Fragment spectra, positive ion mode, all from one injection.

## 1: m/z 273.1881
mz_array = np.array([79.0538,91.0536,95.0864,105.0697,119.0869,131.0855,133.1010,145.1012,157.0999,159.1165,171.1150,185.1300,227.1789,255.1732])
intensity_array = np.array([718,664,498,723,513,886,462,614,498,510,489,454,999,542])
The ion is C18H25O2+. (p = 0.99). Eluted at 7.4 min.
Peaks: 79.0538: C6H7+ | 91.0536: C7H7+ | 95.0864: C7H11+ | 105.0697: C8H9+ | 131.0855: C10H11+ | 133.1010: C10H13+ | 145.1012: C11H13+ | 157.0999: C12H13+ | 159.1165: C12H15+ | 227.1789: C17H23+ | 255.1732: C18H23O+

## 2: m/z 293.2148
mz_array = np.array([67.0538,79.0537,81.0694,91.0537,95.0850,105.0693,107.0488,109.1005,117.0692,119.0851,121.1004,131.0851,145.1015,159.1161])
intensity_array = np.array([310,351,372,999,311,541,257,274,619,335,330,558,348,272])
The ion is C18H29O3+. (p = 0.99). Eluted at 8.8 min.
Peaks: 67.0538: C5H7+ | 79.0537: C6H7+ | 81.0694: C6H9+ | 91.0537: C7H7+ | 95.0850: C7H11+ | 105.0693: C8H9+ | 107.0488: C7H7O+ | 109.1005: C8H13+ | 117.0692: C9H9+ | 119.0851: C9H11+ | 121.1004: C9H13+ | 131.0851: C10H11+ | 145.1015: C11H13+ | 159.1161: C12H15+

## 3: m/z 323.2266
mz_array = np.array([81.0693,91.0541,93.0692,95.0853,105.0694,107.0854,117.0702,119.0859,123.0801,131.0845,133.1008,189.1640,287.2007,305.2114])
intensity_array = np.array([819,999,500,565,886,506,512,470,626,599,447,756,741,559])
Tentative composition C19H31O4+. (p = 0.65). Eluted at 8.0 min.
Peaks: 81.0693: C6H9+ | 91.0541: C7H7+ | 93.0692: C7H9+ | 95.0853: C7H11+ | 105.0694: C8H9+ | 107.0854: C8H11+ | 117.0702: C9H9+ | 119.0859: C9H11+ | 123.0801: C8H11O+ | 131.0845: C10H11+ | 133.1008: C10H13+ | 189.1640: C14H21+ | 287.2007: C19H27O2+ | 305.2114: C19H29O3+

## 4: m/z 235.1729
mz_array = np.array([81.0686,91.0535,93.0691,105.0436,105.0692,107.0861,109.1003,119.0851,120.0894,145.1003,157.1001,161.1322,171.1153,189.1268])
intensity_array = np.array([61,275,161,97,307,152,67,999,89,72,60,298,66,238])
The ion is C15H23O2+. (p = 0.92). Eluted at 7.9 min.
Peaks: 81.0686: C6H9+ | 91.0535: C7H7+ | 93.0691: C7H9+ | 105.0692: C8H9+ | 107.0861: C8H11+ | 109.1003: C8H13+ | 119.0851: C9H11+ | 145.1003: C11H13+ | 157.1001: C12H13+ | 161.1322: C12H17+ | 171.1153: C13H15+ | 189.1268: C13H17O+

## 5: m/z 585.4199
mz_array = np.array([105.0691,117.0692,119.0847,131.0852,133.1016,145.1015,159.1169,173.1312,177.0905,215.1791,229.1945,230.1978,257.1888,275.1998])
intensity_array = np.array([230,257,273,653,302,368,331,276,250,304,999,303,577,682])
The ion is C36H57O6+. (p = 0.98). Eluted at 8.8 min.
Peaks: 105.0691: C8H9+ | 117.0692: C9H9+ | 119.0847: C9H11+ | 131.0852: C10H11+ | 133.1016: C10H13+ | 145.1015: C11H13+ | 159.1169: C12H15+ | 173.1312: C13H17+ | 177.0905: C11H13O2+ | 215.1791: C16H23+ | 229.1945: C17H25+ | 257.1888: C18H25O+ | 275.1998: C18H27O2+

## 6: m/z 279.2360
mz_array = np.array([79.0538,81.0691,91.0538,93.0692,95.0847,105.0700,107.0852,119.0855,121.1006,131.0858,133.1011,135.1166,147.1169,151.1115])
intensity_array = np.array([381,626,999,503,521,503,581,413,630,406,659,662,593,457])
Tentative composition C18H31O2+. (p = 0.73). Eluted at 8.0 min.
Peaks: 79.0538: C6H7+ | 81.0691: C6H9+ | 91.0538: C7H7+ | 93.0692: C7H9+ | 95.0847: C7H11+ | 105.0700: C8H9+ | 107.0852: C8H11+ | 119.0855: C9H11+ | 121.1006: C9H13+ | 131.0858: C10H11+ | 133.1011: C10H13+ | 135.1166: C10H15+ | 147.1169: C11H15+ | 151.1115: C10H15O+

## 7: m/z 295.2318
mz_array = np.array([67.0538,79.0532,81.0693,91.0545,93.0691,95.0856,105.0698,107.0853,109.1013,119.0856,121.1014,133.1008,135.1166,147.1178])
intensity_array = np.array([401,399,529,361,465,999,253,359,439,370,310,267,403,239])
The ion is C18H31O3+. (p = 1.00). Eluted at 8.0 min.
Peaks: 67.0538: C5H7+ | 79.0532: C6H7+ | 81.0693: C6H9+ | 91.0545: C7H7+ | 93.0691: C7H9+ | 95.0856: C7H11+ | 105.0698: C8H9+ | 107.0853: C8H11+ | 109.1013: C8H13+ | 119.0856: C9H11+ | 121.1014: C9H13+ | 133.1008: C10H13+ | 135.1166: C10H15+

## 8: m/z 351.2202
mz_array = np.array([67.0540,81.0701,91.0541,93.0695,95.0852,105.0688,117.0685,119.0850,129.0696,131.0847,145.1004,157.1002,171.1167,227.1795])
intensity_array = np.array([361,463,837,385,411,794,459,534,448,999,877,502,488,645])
The ion is C20H31O5+. (p = 1.00). Eluted at 7.4 min.
Peaks: 67.0540: C5H7+ | 81.0701: C6H9+ | 91.0541: C7H7+ | 93.0695: C7H9+ | 95.0852: C7H11+ | 105.0688: C8H9+ | 117.0685: C9H9+ | 119.0850: C9H11+ | 129.0696: C10H9+ | 131.0847: C10H11+ | 145.1004: C11H13+ | 157.1002: C12H13+ | 171.1167: C13H15+ | 227.1795: C17H23+

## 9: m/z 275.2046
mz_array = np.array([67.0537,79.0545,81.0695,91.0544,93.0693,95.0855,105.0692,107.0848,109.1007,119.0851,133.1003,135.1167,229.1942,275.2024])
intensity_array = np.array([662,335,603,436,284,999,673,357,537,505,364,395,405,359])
The ion is C18H27O2+. Likely class: Fatty Acyls. (p = 1.00). Eluted at 7.6 min.
Peaks: 67.0537: C5H7+ | 79.0545: C6H7+ | 81.0695: C6H9+ | 91.0544: C7H7+ | 93.0693: C7H9+ | 95.0855: C7H11+ | 105.0692: C8H9+ | 107.0848: C8H11+ | 109.1007: C8H13+ | 119.0851: C9H11+ | 133.1003: C10H13+ | 135.1167: C10H15+ | 229.1942: C17H25+ | 275.2024: precursor

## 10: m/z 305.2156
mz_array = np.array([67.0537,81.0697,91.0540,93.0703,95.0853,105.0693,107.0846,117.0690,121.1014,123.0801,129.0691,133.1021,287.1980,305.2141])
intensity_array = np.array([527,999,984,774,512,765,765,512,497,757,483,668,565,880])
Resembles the [M+H-H2O]+ spectrum of FA 18:4+1O (CCC=CCC1C(=O)C=CC1CCCCCCCC(=O)O, m/z 275.2006); the precursor differs by +CH2O. Ion formula C19H29O3+. The formula is firmer than the structure. Eluted at 7.7 min.
Peaks: 81.0697: C6H9+ | 91.0540: C7H7+ | 93.0703: C7H9+ | 95.0853: C7H11+ | 105.0693: C8H9+ | 107.0846: C8H11+ | 117.0690: C9H9+ | 121.1014: C9H13+ | 123.0801: C8H11O+ | 129.0691: C10H9+ | 305.2141: precursor

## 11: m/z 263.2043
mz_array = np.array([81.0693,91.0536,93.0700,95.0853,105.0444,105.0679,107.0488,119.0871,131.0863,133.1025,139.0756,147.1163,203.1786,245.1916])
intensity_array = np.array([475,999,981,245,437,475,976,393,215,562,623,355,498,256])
The ion is C17H27O2+. (p = 0.98). Eluted at 9.6 min.
Peaks: 81.0693: C6H9+ | 91.0536: C7H7+ | 93.0700: C7H9+ | 95.0853: C7H11+ | 107.0488: C7H7O+ | 131.0863: C10H11+ | 139.0756: C8H11O2+ | 147.1163: C11H15+ | 203.1786: C15H23+

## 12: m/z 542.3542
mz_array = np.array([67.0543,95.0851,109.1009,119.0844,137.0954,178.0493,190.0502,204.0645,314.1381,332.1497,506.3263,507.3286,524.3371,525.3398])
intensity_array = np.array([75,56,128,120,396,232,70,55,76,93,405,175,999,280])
The ion is C32H48NO6+. (p = 0.97). Eluted at 8.1 min.
Peaks: 67.0543: C5H7+ | 95.0851: C7H11+ | 109.1009: C8H13+ | 119.0844: C9H11+ | 137.0954: C9H13O+ | 178.0493: C9H8NO3+ | 190.0502: C10H8NO3+ | 204.0645: C11H10NO3+ | 314.1381: C18H20NO4+ | 332.1497: C18H22NO5+ | 506.3263: C32H44NO4+ | 524.3371: C32H46NO5+

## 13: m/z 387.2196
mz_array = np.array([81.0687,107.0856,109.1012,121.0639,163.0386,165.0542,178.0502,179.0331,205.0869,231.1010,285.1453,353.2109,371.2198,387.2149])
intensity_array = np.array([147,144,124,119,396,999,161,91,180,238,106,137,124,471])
The ion is C23H31O5+. (p = 0.97). Eluted at 9.1 min.
Peaks: 81.0687: C6H9+ | 107.0856: C8H11+ | 109.1012: C8H13+ | 121.0639: C8H9O+ | 163.0386: C9H7O3+ | 165.0542: C9H9O3+ | 179.0331: C9H7O4+ | 205.0869: C12H13O3+ | 231.1010: C14H15O3+ | 387.2149: precursor

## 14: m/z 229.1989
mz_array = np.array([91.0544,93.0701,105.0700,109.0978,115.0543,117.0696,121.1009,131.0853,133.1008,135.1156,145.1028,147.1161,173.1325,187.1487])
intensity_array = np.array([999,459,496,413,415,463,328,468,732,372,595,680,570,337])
The ion is C17H25+. (p = 0.98). Eluted at 7.7 min.
Peaks: 91.0544: C7H7+ | 93.0701: C7H9+ | 105.0700: C8H9+ | 115.0543: C9H7+ | 117.0696: C9H9+ | 121.1009: C9H13+ | 131.0853: C10H11+ | 133.1008: C10H13+ | 135.1156: C10H15+ | 147.1161: C11H15+ | 173.1325: C13H17+ | 187.1487: C14H19+

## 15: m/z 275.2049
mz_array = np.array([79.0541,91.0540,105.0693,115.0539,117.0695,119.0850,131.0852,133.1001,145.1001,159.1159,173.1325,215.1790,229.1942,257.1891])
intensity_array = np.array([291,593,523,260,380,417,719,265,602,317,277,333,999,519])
The ion is C18H27O2+. (p = 1.00). Eluted at 8.7 min.
Peaks: 79.0541: C6H7+ | 91.0540: C7H7+ | 105.0693: C8H9+ | 115.0539: C9H7+ | 117.0695: C9H9+ | 119.0850: C9H11+ | 131.0852: C10H11+ | 133.1001: C10H13+ | 145.1001: C11H13+ | 159.1159: C12H15+ | 173.1325: C13H17+ | 215.1790: C16H23+ | 229.1942: C17H25+ | 257.1891: C18H25O+

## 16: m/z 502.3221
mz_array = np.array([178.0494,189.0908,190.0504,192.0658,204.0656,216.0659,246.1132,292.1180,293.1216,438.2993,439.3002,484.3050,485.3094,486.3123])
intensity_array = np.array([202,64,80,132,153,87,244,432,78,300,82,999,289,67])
C29H44NO6+; most likely C29H43NO6 as [M+H]+. No structure assigned. (p = 0.97). Eluted at 7.8 min.
Peaks: 178.0494: C9H8NO3+ | 189.0908: C12H13O2+ | 190.0504: C10H8NO3+ | 192.0658: C10H10NO3+ | 204.0656: C11H10NO3+ | 216.0659: C12H10NO3+ | 246.1132: C14H16NO3+ | 292.1180: C15H18NO5+ | 438.2993: C28H40NO3+ | 484.3050: C29H42NO5+

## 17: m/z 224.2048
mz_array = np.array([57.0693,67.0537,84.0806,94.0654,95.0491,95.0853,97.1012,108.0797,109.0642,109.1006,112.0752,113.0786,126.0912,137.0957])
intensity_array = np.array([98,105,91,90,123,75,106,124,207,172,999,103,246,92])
C14H26NO+; most likely C14H25NO as [M+H]+. No structure assigned. (p = 0.97). Eluted at 8.7 min.
Peaks: 57.0693: C4H9+ | 67.0537: C5H7+ | 84.0806: C5H10N+ | 94.0654: C6H8N+ | 95.0491: C6H7O+ | 95.0853: C7H11+ | 97.1012: C7H13+ | 108.0797: C7H10N+ | 109.0642: C7H9O+ | 109.1006: C8H13+ | 112.0752: C6H10NO+ | 126.0912: C7H12NO+ | 137.0957: C9H13O+

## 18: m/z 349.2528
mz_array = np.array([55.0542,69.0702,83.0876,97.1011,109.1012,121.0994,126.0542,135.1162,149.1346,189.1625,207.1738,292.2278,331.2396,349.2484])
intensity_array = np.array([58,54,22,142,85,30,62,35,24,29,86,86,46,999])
C20H33N2O3+; most likely C20H32N2O3 as [M+H]+. No structure assigned. (p = 0.76). Eluted at 8.6 min.
Peaks: 55.0542: C4H7+ | 69.0702: C5H9+ | 97.1011: C7H13+ | 109.1012: C8H13+ | 126.0542: C6H8NO2+ | 135.1162: C10H15+ | 189.1625: C14H21+ | 207.1738: C14H23O+ | 292.2278: C18H30NO2+ | 331.2396: C20H31N2O2+ | 349.2484: precursor

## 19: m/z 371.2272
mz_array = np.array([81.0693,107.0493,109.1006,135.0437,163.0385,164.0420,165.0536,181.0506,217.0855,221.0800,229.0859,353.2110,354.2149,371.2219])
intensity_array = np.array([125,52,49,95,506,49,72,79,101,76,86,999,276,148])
The ion is C23H31O4+. (p = 1.00). Eluted at 8.6 min.
Peaks: 81.0693: C6H9+ | 107.0493: C7H7O+ | 109.1006: C8H13+ | 135.0437: C8H7O2+ | 163.0385: C9H7O3+ | 165.0536: C9H9O3+ | 217.0855: C13H13O3+ | 221.0800: C12H13O4+ | 229.0859: C14H13O3+ | 353.2110: C23H29O3+ | 371.2219: precursor

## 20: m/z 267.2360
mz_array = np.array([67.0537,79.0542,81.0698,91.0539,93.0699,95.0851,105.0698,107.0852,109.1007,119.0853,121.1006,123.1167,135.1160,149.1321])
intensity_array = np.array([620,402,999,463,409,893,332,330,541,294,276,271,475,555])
The ion is C17H31O2+. (p = 0.99). Eluted at 8.4 min.
Peaks: 67.0537: C5H7+ | 79.0542: C6H7+ | 81.0698: C6H9+ | 91.0539: C7H7+ | 93.0699: C7H9+ | 95.0851: C7H11+ | 105.0698: C8H9+ | 107.0852: C8H11+ | 109.1007: C8H13+ | 119.0853: C9H11+ | 121.1006: C9H13+ | 123.1167: C9H15+ | 135.1160: C10H15+ | 149.1321: C11H17+

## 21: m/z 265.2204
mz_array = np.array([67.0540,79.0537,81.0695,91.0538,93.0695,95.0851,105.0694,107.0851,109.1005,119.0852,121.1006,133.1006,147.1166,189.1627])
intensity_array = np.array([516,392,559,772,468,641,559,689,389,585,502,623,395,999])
The ion is C17H29O2+. (p = 0.99). Eluted at 7.9 min.
Peaks: 67.0540: C5H7+ | 79.0537: C6H7+ | 81.0695: C6H9+ | 91.0538: C7H7+ | 93.0695: C7H9+ | 95.0851: C7H11+ | 105.0694: C8H9+ | 107.0851: C8H11+ | 109.1005: C8H13+ | 119.0852: C9H11+ | 121.1006: C9H13+ | 133.1006: C10H13+ | 147.1166: C11H15+ | 189.1627: C14H21+

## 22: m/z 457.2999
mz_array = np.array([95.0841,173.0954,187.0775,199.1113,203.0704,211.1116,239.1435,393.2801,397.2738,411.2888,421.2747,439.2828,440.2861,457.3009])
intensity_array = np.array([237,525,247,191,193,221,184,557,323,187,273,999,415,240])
The ion is C28H41O5+. (p = 0.94). Eluted at 8.2 min.
Peaks: 173.0954: C12H13O+ | 199.1113: C14H15O+ | 203.0704: C12H11O3+ | 211.1116: C15H15O+ | 239.1435: C17H19O+ | 393.2801: C27H37O2+ | 397.2738: C26H37O3+ | 411.2888: C27H39O3+ | 421.2747: C28H37O3+ | 439.2828: C28H39O4+

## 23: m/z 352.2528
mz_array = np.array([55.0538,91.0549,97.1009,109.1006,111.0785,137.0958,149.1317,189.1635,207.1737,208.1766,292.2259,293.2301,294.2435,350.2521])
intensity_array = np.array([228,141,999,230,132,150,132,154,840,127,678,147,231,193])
The ion is C20H34NO4+. (p = 1.00). Eluted at 8.5 min.
Peaks: 55.0538: C4H7+ | 91.0549: C7H7+ | 97.1009: C7H13+ | 109.1006: C8H13+ | 137.0958: C9H13O+ | 149.1317: C11H17+ | 189.1635: C14H21+ | 207.1737: C14H23O+ | 292.2259: C18H30NO2+ | 294.2435: C18H32NO2+

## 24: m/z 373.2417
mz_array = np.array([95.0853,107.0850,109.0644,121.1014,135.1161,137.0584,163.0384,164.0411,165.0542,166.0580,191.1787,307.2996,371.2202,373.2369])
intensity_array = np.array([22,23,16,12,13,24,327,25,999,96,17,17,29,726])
C23H33O4+; most likely C23H32O4 as [M+H]+. No structure assigned. (p = 0.94). Eluted at 9.6 min.
Structure candidates for C23H32O4 [M+H]+, most likely first: LL-Z1272.Episilon, CC(=CCc1c(O)cc(C)c(C=O)c1O)CCC1(C)C(C)CCC(=O)C1C 0.23 | Cc1cc(O)c2c(c1C=O)OC1(C2)C(C)CCC2C(C)(C)C(O)CCC21C 0.17 | CC1=C(Cc2c(O)cc(C)c(C=O)c2O)C2(C)CCC(O)C(C)(C)C2CC1 0.05 | none of these 0.55
Peaks: 163.0384: C9H7O3+ | 165.0542: C9H9O3+ | 373.2369: precursor

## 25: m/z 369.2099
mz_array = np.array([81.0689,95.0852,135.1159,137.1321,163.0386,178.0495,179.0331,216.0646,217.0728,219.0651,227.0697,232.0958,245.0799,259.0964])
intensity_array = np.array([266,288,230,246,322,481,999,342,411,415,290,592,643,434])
The ion is C23H29O4+. (p = 0.94). Eluted at 9.3 min.
Peaks: 81.0689: C6H9+ | 95.0852: C7H11+ | 135.1159: C10H15+ | 137.1321: C10H17+ | 163.0386: C9H7O3+ | 179.0331: C9H7O4+ | 219.0651: C12H11O4+ | 227.0697: C14H11O3+ | 245.0799: C14H13O4+ | 259.0964: C15H15O4+

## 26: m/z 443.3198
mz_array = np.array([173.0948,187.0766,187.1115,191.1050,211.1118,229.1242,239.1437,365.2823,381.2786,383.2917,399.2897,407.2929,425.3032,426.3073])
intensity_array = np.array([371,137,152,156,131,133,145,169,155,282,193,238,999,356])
The ion is C28H43O4+. (p = 1.00). Eluted at 9.1 min.
Peaks: 173.0948: C12H13O+ | 187.1115: C13H15O+ | 191.1050: C12H15O2+ | 211.1118: C15H15O+ | 239.1437: C17H19O+ | 365.2823: C26H37O+ | 381.2786: C26H37O2+ | 383.2917: C26H39O2+ | 399.2897: C26H39O3+ | 407.2929: C28H39O2+ | 425.3032: C28H41O3+

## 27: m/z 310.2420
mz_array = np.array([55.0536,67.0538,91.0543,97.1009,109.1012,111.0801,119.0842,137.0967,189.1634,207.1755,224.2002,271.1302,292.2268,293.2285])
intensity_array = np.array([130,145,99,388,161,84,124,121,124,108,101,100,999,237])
C18H32NO3+; most likely C18H31NO3 as [M+H]+. No structure assigned. (p = 0.93). Eluted at 8.3 min.
Peaks: 55.0536: C4H7+ | 67.0538: C5H7+ | 91.0543: C7H7+ | 97.1009: C7H13+ | 109.1012: C8H13+ | 111.0801: C7H11O+ | 119.0842: C9H11+ | 137.0967: C9H13O+ | 189.1634: C14H21+ | 224.2002: C14H26NO+ | 292.2268: C18H30NO2+

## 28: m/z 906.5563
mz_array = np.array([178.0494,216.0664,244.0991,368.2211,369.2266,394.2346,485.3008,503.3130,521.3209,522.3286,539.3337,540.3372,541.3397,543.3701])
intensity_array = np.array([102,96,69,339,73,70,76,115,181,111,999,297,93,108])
Unassigned. Eluted at 9.5 min.

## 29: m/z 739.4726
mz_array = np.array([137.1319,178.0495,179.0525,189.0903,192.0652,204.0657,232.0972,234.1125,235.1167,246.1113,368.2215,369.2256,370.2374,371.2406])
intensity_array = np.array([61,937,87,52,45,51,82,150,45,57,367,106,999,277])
The ion is C46H63N2O6+. (p = 0.98). Eluted at 8.9 min.
Peaks: 137.1319: C10H17+ | 178.0495: C9H8NO3+ | 189.0903: C12H13O2+ | 192.0652: C10H10NO3+ | 204.0657: C11H10NO3+ | 232.0972: C13H14NO3+ | 234.1125: C13H16NO3+ | 246.1113: C14H16NO3+ | 368.2215: C23H30NO3+ | 370.2374: C23H32NO3+

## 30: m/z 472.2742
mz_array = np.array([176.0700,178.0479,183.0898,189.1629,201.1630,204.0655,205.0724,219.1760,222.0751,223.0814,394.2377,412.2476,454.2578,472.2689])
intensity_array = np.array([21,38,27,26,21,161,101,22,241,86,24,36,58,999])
C27H38NO6+; most likely C27H37NO6 as [M+H]+. No structure assigned. (p = 0.98). Eluted at 7.5 min.
Peaks: 176.0700: C10H10NO2+ | 183.0898: C9H13NO3+• | 189.1629: C14H21+ | 201.1630: C15H21+ | 204.0655: C11H10NO3+ | 205.0724: C11H11NO3+• | 222.0751: C11H12NO4+ | 394.2377: C25H32NO3+ | 412.2476: C25H34NO4+ | 454.2578: C27H36NO5+ | 472.2689: precursor

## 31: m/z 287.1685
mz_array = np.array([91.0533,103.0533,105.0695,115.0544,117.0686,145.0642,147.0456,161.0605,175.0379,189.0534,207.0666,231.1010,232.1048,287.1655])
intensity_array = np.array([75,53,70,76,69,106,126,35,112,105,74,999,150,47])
The ion is C18H23O3+. (p = 0.97). Eluted at 8.8 min.
Peaks: 91.0533: C7H7+ | 103.0533: C8H7+ | 105.0695: C8H9+ | 115.0544: C9H7+ | 117.0686: C9H9+ | 145.0642: C10H9O+ | 175.0379: C10H7O3+ | 189.0534: C11H9O3+ | 231.1010: C14H15O3+ | 287.1655: precursor

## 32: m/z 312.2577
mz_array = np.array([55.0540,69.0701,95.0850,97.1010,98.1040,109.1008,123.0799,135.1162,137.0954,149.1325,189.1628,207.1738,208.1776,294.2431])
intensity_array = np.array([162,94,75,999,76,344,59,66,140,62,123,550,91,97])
The ion is C18H34NO3+. (p = 1.00). Eluted at 7.6 min.
Peaks: 55.0540: C4H7+ | 69.0701: C5H9+ | 95.0850: C7H11+ | 97.1010: C7H13+ | 109.1008: C8H13+ | 123.0799: C8H11O+ | 135.1162: C10H15+ | 137.0954: C9H13O+ | 149.1325: C11H17+ | 207.1738: C14H23O+ | 294.2431: C18H32NO2+

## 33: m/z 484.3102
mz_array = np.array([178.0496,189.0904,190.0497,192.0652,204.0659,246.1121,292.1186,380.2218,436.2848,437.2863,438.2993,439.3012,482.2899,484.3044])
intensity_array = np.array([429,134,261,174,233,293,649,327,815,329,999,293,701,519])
C29H42NO5+; most likely C29H41NO5 as [M+H]+. No structure assigned. Likely class: Carboxylic acids and derivatives. (p = 0.97). Eluted at 9.5 min.
Structure candidates for C29H41NO5 [M+H]+, most likely first: CC(C)=CCCC(C)=CCCC1(C)CCc2c(O)cc3c(c2O1)CN(CCCCCC(=O)O)C3=O 0.07 | CC(C)=CCCC(C)=CCCC(C)=CCc1c(O)cc2c(c1O)CN(C(CC(C)C)C(=O)O)C2=O (in silico) 0.05 | none of these 0.88
Peaks: 178.0496: C9H8NO3+ | 189.0904: C12H13O2+ | 190.0497: C10H8NO3+ | 192.0652: C10H10NO3+ | 204.0659: C11H10NO3+ | 246.1121: C14H16NO3+ | 292.1186: C15H18NO5+ | 380.2218: C24H30NO3+ | 436.2848: C28H38NO3+ | 438.2993: C28H40NO3+ | 484.3044: precursor

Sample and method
Sample origin: Stachybotrys
Acquired on: Xevo G2 Q-Tof
Project: Stachybotrys at
Repository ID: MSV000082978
